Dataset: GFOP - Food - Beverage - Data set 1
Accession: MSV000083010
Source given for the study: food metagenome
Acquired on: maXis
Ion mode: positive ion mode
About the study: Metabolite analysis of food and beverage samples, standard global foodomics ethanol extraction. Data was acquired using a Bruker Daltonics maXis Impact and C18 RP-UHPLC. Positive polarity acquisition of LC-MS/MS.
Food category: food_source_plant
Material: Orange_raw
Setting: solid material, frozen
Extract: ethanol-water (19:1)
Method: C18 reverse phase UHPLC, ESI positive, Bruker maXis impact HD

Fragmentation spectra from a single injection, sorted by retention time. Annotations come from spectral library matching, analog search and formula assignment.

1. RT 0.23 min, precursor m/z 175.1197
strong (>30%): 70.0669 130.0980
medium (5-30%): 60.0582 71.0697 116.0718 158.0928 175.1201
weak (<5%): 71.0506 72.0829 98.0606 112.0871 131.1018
Level 2: Arginine | C6H14N4O2 | [M+H]+ | C(N)(CCCNC(=N)N)C(=O)O. Belongs to Carboxylic acids and derivatives.
Annotated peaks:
112.0871 C5H10N3+ (CH5NO2 lost)
116.0718 C5H10NO2+ (CH5N3 lost)
130.0980 C5H12N3O+ (CH3NO lost)
158.0928 C6H12N3O2+ (NH3 lost)
175.1201 C6H15N4O2+ precursor

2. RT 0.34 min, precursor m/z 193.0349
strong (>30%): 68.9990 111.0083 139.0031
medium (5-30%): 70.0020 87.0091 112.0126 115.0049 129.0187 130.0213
Citric acid, C6H8O7, [M+H]+, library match (level 2). SMILES O=C(O)CC(O)(CC(=O)O)C(=O)O.
Annotated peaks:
111.0083 C5H3O3+ (CH6O4 lost)
129.0187 C5H5O4+ (CH2O2 + H2O lost)

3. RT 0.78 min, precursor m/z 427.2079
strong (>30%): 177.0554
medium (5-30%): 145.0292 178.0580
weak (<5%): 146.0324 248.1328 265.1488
C20H31N2O8+; most likely C20H30N2O8 as [M+H]+. No structure assigned. Likely class: Cinnamic acids and derivatives.
Annotated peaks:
145.0292 C9H5O2+
177.0554 C10H9O3+
Candidates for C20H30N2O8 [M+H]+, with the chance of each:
COc1cc(C=CC(=O)NCCCCNCC(=O)C(O)C(O)C(O)CO)ccc1O (in silico), p=0.21
not listed, p=0.79

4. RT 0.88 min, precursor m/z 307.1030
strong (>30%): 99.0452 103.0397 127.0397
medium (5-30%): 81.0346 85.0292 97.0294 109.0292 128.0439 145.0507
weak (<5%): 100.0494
Ion formula C12H19O9+; adduct and structure open.
Annotated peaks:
81.0346 C5H5O+
85.0292 C4H5O2+
97.0294 C5H5O2+
99.0452 C5H7O2+
103.0397 C4H7O3+
109.0292 C6H5O2+ (C6H14O7 lost)
127.0397 C6H7O3+ (C6H12O6 lost)
145.0507 C6H9O4+ (C6H10O5 lost)
Candidates, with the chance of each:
CC(O)(CC(=O)O)CC(=O)OCC1OC(O)C(O)C(O)C1O as [M+H-H2O]+, p=0.30
OCC1=CC(O)C(O)C(OC2C(CO)OC(O)C(O)C2O)O1 as [M+H-H2O]+, p=0.04
CC(=O)OCC1OC(OC2COC(=O)C2)C(O)C(O)C1O as [M+H]+ (in silico), p=0.04
not listed, p=0.62

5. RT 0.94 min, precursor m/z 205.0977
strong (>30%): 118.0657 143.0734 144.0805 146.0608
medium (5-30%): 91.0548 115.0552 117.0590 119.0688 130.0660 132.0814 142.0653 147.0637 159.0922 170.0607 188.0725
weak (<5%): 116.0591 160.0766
Level 2: Tryptophan | C11H12N2O2 | [M+H]+ | NC(Cc1c[nH]c2ccccc12)C(=O)O.
Annotated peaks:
91.0548 C7H7+ (C4H6N2O2 lost)
115.0552 C9H7+ (C2H6N2O2 lost)
118.0657 C8H8N+ (C3H5NO2 lost)
130.0660 C9H8N+ indolylmethyl (quinolinium)
132.0814 C9H10N+ (C2H3NO2 lost)
142.0653 C10H8N+ (CH5NO2 lost)
143.0734 C10H9N+•
144.0805 C10H10N+ (CH3NO2 lost)
146.0608 C9H8NO+ (C2H5NO lost)
159.0922 C10H11N2+ tryptophan immonium
170.0607 C11H8NO+ (H2O + NH3 lost)

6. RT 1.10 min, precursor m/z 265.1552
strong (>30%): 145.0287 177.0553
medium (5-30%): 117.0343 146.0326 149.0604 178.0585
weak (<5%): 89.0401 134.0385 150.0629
Neutral formula C14H20N2O3 ([M+H]+); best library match Feruloylputrescine, SMILES COc1cc(C=CC(=O)NCCCCN)ccc1O. Belongs to Cinnamic acids and derivatives.
Annotated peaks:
117.0343 C8H5O+ (C6H16N2O2 lost)
145.0287 C9H5O2+ (C5H16N2O lost)
149.0604 C9H9O2+ (C5H12N2O lost)
177.0553 C10H9O3+ feruloyl acylium

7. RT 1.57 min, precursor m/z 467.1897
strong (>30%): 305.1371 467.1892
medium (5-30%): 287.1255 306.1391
C21H32NaO10+; most likely C21H32O10 as [M+Na]+. No structure assigned.
Annotated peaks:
287.1255 C15H20NaO4+ (C6H12O6 lost)
305.1371 C15H22NaO5+ (C6H10O5 lost)
467.1892 C21H32NaO10+ precursor

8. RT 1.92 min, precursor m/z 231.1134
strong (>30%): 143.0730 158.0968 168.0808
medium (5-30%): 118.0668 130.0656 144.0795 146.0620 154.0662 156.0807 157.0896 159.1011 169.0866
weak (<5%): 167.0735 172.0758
[M+H]+, C13H14N2O2, CC1NC(C(=O)O)Cc2c1[nH]c1ccccc21, Tetrahydroharman-3-carboxylic acid [level 2].
Annotated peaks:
130.0656 C9H8N+ indolylmethyl (quinolinium)
143.0730 C10H9N+•
154.0662 C11H8N+ (C2H7NO2 lost)
156.0807 C11H10N+ (C2H5NO2 lost)
157.0896 C11H11N+•
158.0968 C11H12N+ (C2H3NO2 lost)
168.0808 C12H10N+ (CH5NO2 lost)

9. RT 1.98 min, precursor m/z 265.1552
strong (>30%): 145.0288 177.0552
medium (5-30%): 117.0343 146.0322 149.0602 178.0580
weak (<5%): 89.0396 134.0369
Feruloylputrescine, C14H20N2O3, [M+H]+, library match (level 2). SMILES COc1cc(C=CC(=O)NCCCCN)ccc1O. (Phenylpropanoids and polyketides > Cinnamic acids and derivatives).
Annotated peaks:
89.0396 C7H5+ (C7H16N2O3 lost)
117.0343 C8H5O+ (C6H16N2O2 lost)
145.0288 C9H5O2+ (C5H16N2O lost)
149.0602 C9H9O2+ (C5H12N2O lost)
177.0552 C10H9O3+ feruloyl acylium

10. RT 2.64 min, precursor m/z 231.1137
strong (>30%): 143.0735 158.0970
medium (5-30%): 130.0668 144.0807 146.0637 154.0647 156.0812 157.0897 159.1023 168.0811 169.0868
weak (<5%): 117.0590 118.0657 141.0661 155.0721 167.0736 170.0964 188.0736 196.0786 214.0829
C13H14N2O2, seen as [M+H]+. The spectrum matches Tetrahydroharman-3-carboxylic acid, CC1NC(C(=O)O)Cc2c1[nH]c1ccccc21 (MSI level 2). (Alkaloids and derivatives / Harmala alkaloids).
Annotated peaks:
118.0657 C8H8N+ (C5H7NO2 lost)
143.0735 C10H9N+•
144.0807 C10H10N+ (C3H5NO2 lost)
154.0647 C11H8N+ (C2H7NO2 lost)
156.0812 C11H10N+ (C2H5NO2 lost)
157.0897 C11H11N+•
158.0970 C11H12N+ (C2H3NO2 lost)
168.0811 C12H10N+ (CH5NO2 lost)
170.0964 C12H12N+ (CH3NO2 lost)

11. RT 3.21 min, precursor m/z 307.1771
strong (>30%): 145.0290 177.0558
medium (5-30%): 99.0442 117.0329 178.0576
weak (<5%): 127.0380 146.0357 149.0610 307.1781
Tentative: Feruloyl agmatine (C15H22N4O3, [M+H]+), COc1cc(C=CC(=O)NCCCCN=C(N)N)ccc1O, or a close isomer. Class: Phenylpropanoids and polyketides / Cinnamic acids and derivatives.
Annotated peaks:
145.0290 C9H5O2+ (C6H18N4O lost)
146.0357 C7H4N3O+ (C8H19NO2 lost)
149.0610 C9H9O2+ (C6H14N4O lost)
177.0558 C10H9O3+ (C5H14N4 lost)
307.1781 C15H23N4O3+ precursor

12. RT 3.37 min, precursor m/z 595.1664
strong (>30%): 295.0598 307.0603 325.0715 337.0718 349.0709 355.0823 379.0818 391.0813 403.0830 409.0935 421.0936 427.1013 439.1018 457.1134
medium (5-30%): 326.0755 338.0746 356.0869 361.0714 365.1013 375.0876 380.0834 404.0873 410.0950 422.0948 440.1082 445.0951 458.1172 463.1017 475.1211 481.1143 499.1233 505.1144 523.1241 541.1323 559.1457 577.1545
Putatively Vicenin 2 (C27H30O15, [M+H]+): O=c1cc(-c2ccc(O)cc2)oc2c(C3OC(CO)C(O)C(O)C3O)c(O)c(C3OC(CO)C(O)C(O)C3O)c(O)c12 Ambiguous: 5,7-dihydroxy-3-(4-hydroxyphenyl)-6,8-bis[3,4,5-trihydroxy-6-(hydroxymethyl)oxan-2-yl]chromen-4-one (O=c1c(-c2ccc(O)cc2)coc2c(C3OC(CO)C(O)C(O)C3O)c(O)c(C3OC(CO)C(O)C(O)C3O)c(O)c12) fits too. Compound class: Phenylpropanoids and polyketides / Flavonoids.
Annotated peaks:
295.0598 C17H11O5+
307.0603 C18H11O5+
325.0715 C18H13O6+
337.0718 C19H13O6+
355.0823 C19H15O7+
365.1013 C21H17O6+
457.1134 C23H21O10+ (C4H10O5 lost)
463.1017 C25H19O9+ (C2H12O6 lost)
481.1143 C25H21O10+ (C2H10O5 lost)
499.1233 C25H23O11+ (C2H8O4 lost)
523.1241 C27H23O11+ (H8O4 lost)
559.1457 C27H27O13+ (2 H2O lost)
577.1545 C27H29O14+ (H2O lost)

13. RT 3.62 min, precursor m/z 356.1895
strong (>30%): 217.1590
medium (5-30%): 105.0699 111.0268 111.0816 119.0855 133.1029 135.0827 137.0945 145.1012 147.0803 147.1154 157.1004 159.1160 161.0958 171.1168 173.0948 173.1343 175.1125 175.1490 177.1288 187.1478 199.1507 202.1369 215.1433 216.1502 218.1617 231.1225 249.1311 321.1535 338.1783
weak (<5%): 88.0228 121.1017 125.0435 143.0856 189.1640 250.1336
Ion formula C18H30NO4S+; adduct and structure open.
Annotated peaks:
88.0228 C3H6NS+
105.0699 C8H9+
111.0268 C6H7S+
111.0816 C7H11O+
119.0855 C9H11+
143.0856 C11H11+
145.1012 C11H13+
147.0803 C10H11O+
161.0958 C11H13O+ (C7H17NO3S lost)
171.1168 C13H15+ (C5H15NO4S lost)
175.1125 C12H15O+ (C6H15NO3S lost)
175.1490 C13H19+ (C5H11NO4S lost)
177.1288 C12H17O+ (C6H13NO3S lost)
187.1478 C14H19+ (C4H11NO4S lost)
189.1640 C14H21+ (C4H9NO4S lost)
215.1433 C15H19O+ (C3H11NO3S lost)
217.1590 C15H21O+ (C3H9NO3S lost)
249.1311 C15H21OS+ (C3H9NO3 lost)
321.1535 C18H25O3S+ (H2O + NH3 lost)
338.1783 C18H28NO3S+ (H2O lost)

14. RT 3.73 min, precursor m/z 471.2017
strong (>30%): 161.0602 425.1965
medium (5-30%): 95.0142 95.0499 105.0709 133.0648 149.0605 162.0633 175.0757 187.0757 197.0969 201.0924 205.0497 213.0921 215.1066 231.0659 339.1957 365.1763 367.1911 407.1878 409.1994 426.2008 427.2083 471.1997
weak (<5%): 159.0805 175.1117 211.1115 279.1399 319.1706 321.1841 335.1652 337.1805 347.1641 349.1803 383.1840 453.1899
C26H30O8, seen as [M+H]+. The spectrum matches Limonin, CC1(C)OC2CC(=O)OCC23C1CC(=O)C1(C)C3CCC2(C)C(c3ccoc3)OC(=O)C3OC321 (MSI level 2).
Annotated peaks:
95.0499 C6H7O+
105.0709 C8H9+
133.0648 C9H9O+
149.0605 C9H9O2+
159.0805 C11H11O+
161.0602 C10H9O2+
175.0757 C11H11O2+
187.0757 C12H11O2+
197.0969 C14H13O+
201.0924 C13H13O2+
205.0497 C11H9O4+
213.0921 C14H13O2+
215.1066 C14H15O2+
279.1399 C19H19O2+ (C7H12O6 lost)
319.1706 C22H23O2+ (C4H8O6 lost)
337.1805 C22H25O3+ (C4H6O5 lost)
339.1957 C22H27O3+ (C4H4O5 lost)
349.1803 C23H25O3+ (C3H6O5 lost)
365.1763 C23H25O4+ (C3H6O4 lost)
367.1911 C23H27O4+ (C3H4O4 lost)
407.1878 C25H27O5+ (CH2O2 + H2O lost)
425.1965 C25H29O6+ (CH2O2 lost)
453.1899 C26H29O7+ (H2O lost)
471.1997 C26H31O8+ precursor

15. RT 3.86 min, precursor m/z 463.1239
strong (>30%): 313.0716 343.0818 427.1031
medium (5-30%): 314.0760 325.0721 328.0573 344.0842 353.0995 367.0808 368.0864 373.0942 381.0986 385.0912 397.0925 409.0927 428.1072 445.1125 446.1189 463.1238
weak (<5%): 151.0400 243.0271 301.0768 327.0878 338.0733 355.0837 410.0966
Level 3: C22H22O11 | [M+H]+ | Scoparin or isomer | COc1cc(-c2cc(=O)c3c(O)cc(O)c(C4OC(CO)C(O)C(O)C4O)c3o2)ccc1O Alternative with the same formula: Isoscoparin (COc1cc(-c2cc(=O)c3c(O)c(C4OC(CO)C(O)C(O)C4O)c(O)cc3o2)ccc1O). Compound class: Flavonoids.
Annotated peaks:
313.0716 C17H13O6+ (C5H10O5 lost)
325.0721 C18H13O6+ (C4H10O5 lost)
343.0818 C18H15O7+ (C4H8O4 lost)
355.0837 C19H15O7+ (C3H8O4 lost)
367.0808 C20H15O7+ (C2H8O4 lost)
373.0942 C19H17O8+ (C3H6O3 lost)
381.0986 C21H17O7+ (CH6O4 lost)
385.0912 C20H17O8+ (C2H6O3 lost)
397.0925 C21H17O8+ (CH6O3 lost)
409.0927 C22H17O8+ (3 H2O lost)
427.1031 C22H19O9+ (2 H2O lost)
445.1125 C22H21O10+ (H2O lost)
463.1238 C22H23O11+ precursor

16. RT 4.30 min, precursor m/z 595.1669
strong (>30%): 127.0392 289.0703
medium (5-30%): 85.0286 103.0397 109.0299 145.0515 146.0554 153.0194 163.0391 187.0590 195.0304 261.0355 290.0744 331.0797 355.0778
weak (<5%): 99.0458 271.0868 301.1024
Ion formula C27H31O15+; adduct and structure open.
Annotated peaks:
85.0286 C4H5O2+
103.0397 C4H7O3+
127.0392 C6H7O3+
153.0194 C7H5O4+
163.0391 C9H7O3+
195.0304 C9H7O5+
289.0703 C15H13O6+

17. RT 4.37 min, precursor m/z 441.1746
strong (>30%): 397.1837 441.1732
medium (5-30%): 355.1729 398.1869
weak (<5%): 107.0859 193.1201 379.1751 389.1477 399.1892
C19H30NaO10+; most likely C19H30O10 as [M+Na]+. No structure assigned.
Annotated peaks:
107.0859 C8H11+
355.1729 C16H28NaO7+ (C3H2O3 lost)
379.1751 C18H28NaO7+ (CH2O3 lost)
389.1477 C17H25O10+ (C2H5Na lost)
397.1837 C18H30NaO8+ (CO2 lost)
441.1732 C19H30NaO10+ precursor

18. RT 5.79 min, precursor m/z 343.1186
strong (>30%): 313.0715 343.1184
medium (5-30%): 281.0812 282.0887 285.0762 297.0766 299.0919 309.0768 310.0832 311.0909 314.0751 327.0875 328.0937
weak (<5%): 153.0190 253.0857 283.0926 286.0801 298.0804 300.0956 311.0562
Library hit: Scutellarein tetramethyl ether; C19H18O6; [M+H]+; COc1ccc(-c2cc(=O)c3c(OC)c(OC)c(OC)cc3o2)cc1.
Annotated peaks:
153.0190 C7H5O4+ (C12H14O2 lost)
253.0857 C16H13O3+ (C3H6O3 lost)
281.0812 C17H13O4+ (C2H6O2 lost)
282.0887 C17H14O4+•
285.0762 C16H13O5+ (C3H6O lost)
297.0766 C17H13O5+ (C2H6O lost)
299.0919 C17H15O5+ (C2H4O lost)
309.0768 C18H13O5+ (CH6O lost)
310.0832 C18H14O5+•
311.0909 C18H15O5+ (CH4O lost)
313.0715 C17H13O6+ (C2H6 lost)
327.0875 C18H15O6+ (CH4 lost)
328.0937 C18H16O6+•
343.1184 C19H19O6+ precursor
